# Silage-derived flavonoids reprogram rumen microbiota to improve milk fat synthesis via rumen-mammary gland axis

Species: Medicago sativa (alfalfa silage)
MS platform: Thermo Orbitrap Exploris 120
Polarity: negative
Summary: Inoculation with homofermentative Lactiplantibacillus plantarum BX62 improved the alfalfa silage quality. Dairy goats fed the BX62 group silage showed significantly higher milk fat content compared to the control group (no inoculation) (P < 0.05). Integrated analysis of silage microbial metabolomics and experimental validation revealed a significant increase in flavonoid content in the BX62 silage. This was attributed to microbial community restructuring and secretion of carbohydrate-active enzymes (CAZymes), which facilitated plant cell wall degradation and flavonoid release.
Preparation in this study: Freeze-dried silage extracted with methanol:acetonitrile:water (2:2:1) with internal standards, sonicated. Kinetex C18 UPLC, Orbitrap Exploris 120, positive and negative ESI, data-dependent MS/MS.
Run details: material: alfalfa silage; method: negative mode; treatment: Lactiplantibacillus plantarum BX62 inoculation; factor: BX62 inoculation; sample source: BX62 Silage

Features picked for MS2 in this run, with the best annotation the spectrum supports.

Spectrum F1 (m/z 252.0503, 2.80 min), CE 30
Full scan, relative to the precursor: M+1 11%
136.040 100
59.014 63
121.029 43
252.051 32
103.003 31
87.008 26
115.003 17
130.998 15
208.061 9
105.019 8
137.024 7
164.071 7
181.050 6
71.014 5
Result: Likely formula C11H11NO6 ([M-H]-, ion C11H10NO6-).
Chance of each structure for C11H11NO6 [M-H]-: N-Salicyloylaspartic acid, O=C(O)CC(NC(=O)c1ccccc1O)C(=O)O, p=0.14; other, p=0.86
Peak assignments: 59.014 C2H3O2- loss of C9H7NO4; 71.014 C3H3O2- loss of C8H7NO4; 87.008 C3H3O3- loss of C8H7NO3; 103.003 C3H3O4- loss of C8H7NO2; 105.019 C3H5O4- loss of C8H5NO2; 115.003 C4H3O4- loss of C7H7NO2; 121.029 C7H5O2- loss of C4H5NO4; 130.998 C4H3O5- loss of C7H7NO; 136.040 C7H6NO2- loss of C4H4O4; 137.024 C7H5O3- loss of C4H5NO3; 164.071 C9H10NO2- loss of C2O4; 181.050 C9H9O4- loss of C2HNO2; 208.061 C10H10NO4- loss of CO2; 252.051 C11H10NO6- precursor

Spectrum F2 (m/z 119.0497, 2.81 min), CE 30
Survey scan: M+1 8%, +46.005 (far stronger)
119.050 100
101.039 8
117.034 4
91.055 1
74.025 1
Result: Composition C8H7O-; not identified further. May be an in-source fragment.
Peak assignments: 91.055 C7H7- loss of CO; 101.039 C8H5- loss of H2O; 119.050 C8H7O- precursor

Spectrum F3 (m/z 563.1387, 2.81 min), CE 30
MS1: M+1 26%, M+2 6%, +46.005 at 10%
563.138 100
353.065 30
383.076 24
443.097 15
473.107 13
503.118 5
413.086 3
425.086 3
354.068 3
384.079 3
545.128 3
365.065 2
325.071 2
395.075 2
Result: Isoschaftoside, C26H28O14, [M-H]-, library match (level 2). SMILES O=c1cc(-c2ccc(O)cc2)oc2c(C3OC(CO)C(O)C(O)C3O)c(O)c(C3OCC(O)C(O)C3O)c(O)c12 Alternative with the same formula: Schaftoside (O=c1cc(-c2ccc(O)cc2)oc2c(C3OCC(O)C(O)C3O)c(O)c(C3OC(CO)C(O)C(O)C3O)c(O)c12). Class: Phenylpropanoids and polyketides / Flavonoids.
Peak assignments: 325.071 C18H13O6-; 353.065 C19H13O7-; 365.065 C20H13O7- loss of C6H14O7; 383.076 C20H15O8- loss of C6H12O6; 395.075 C21H15O8- loss of C5H12O6; 413.086 C21H17O9- loss of C5H10O5; 425.086 C22H17O9- loss of C4H10O5; 443.097 C22H19O10- loss of C4H8O4; 473.107 C23H21O11- loss of C3H6O3; 503.118 C24H23O12- loss of C2H4O2; 545.128 C26H25O13- loss of H2O; 563.138 C26H27O14- precursor

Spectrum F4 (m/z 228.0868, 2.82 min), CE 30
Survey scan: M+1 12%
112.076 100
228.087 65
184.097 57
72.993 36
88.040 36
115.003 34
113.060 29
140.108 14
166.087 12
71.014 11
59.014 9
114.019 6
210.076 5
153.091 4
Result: Composition C10H14NO5-; not identified further. Class: Carboxylic acids and derivatives.
Peak assignments: 59.014 C2H3O2- loss of C8H11NO3; 71.014 C3H3O2- loss of C7H11NO3; 72.993 C2HO3- loss of C8H13NO2; 88.040 C3H6NO2- loss of C7H8O3; 112.076 C6H10NO- loss of C4H4O4; 113.060 C6H9O2- loss of C4H5NO3; 114.019 C4H4NO3- loss of C6H10O2; 115.003 C4H3O4- loss of C6H11NO; 140.108 C8H14NO- loss of C2O4; 153.091 C9H13O2- loss of CHNO3; 166.087 C9H12NO2- loss of CH2O3; 184.097 C9H14NO3- loss of CO2; 210.076 C10H12NO4- loss of H2O; 228.087 C10H14NO5- precursor

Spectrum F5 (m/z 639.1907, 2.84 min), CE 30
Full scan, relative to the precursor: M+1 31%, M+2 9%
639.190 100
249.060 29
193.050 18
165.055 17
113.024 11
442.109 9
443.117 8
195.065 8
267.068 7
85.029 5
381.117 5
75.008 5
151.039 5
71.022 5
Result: Likely formula C29H36O16 ([M-H]-, ion C29H35O16-). Class: Lignan glycosides.
Chance of each structure for C29H36O16 [M-H]-: COc1cc(C(O)C(CO)Oc2ccc(C=CC(=O)OCC(O)COC3OC(C(=O)O)C(O)C(O)C3O)cc2OC)ccc1O, p=0.43; other, p=0.57
Peak assignments: 75.008 C2H3O3-; 85.029 C4H5O2-; 113.024 C5H5O3-; 151.039 C8H7O3-; 165.055 C9H9O3-; 193.050 C10H9O4-; 195.065 C10H11O4-; 249.060 C9H13O8-; 381.117 C18H21O9-; 442.109 C19H22O12-•; 443.117 C19H23O12- loss of C10H12O4; 639.190 C29H35O16- precursor

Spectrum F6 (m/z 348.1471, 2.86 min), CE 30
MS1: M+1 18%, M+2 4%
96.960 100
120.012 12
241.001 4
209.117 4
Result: Likely formula C15H27NO6S ([M-H]-, ion C15H26NO6S-). Class: Carboxylic acids and derivatives.
Peak assignments: 96.960 HO4S-; 120.012 C3H6NO2S-

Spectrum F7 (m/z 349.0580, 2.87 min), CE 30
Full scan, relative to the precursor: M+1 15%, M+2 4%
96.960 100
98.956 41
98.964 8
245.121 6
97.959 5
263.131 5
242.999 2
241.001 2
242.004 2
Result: No annotation.

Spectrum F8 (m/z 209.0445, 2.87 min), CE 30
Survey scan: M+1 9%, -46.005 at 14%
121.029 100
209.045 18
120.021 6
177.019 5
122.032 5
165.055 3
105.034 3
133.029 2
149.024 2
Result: Composition C10H9O5-; not identified further. Class: Benzene and substituted derivatives.
Peak assignments: 121.029 C7H5O2- loss of C3H4O3; 177.019 C9H5O4- loss of CH4O; 209.045 C10H9O5- precursor
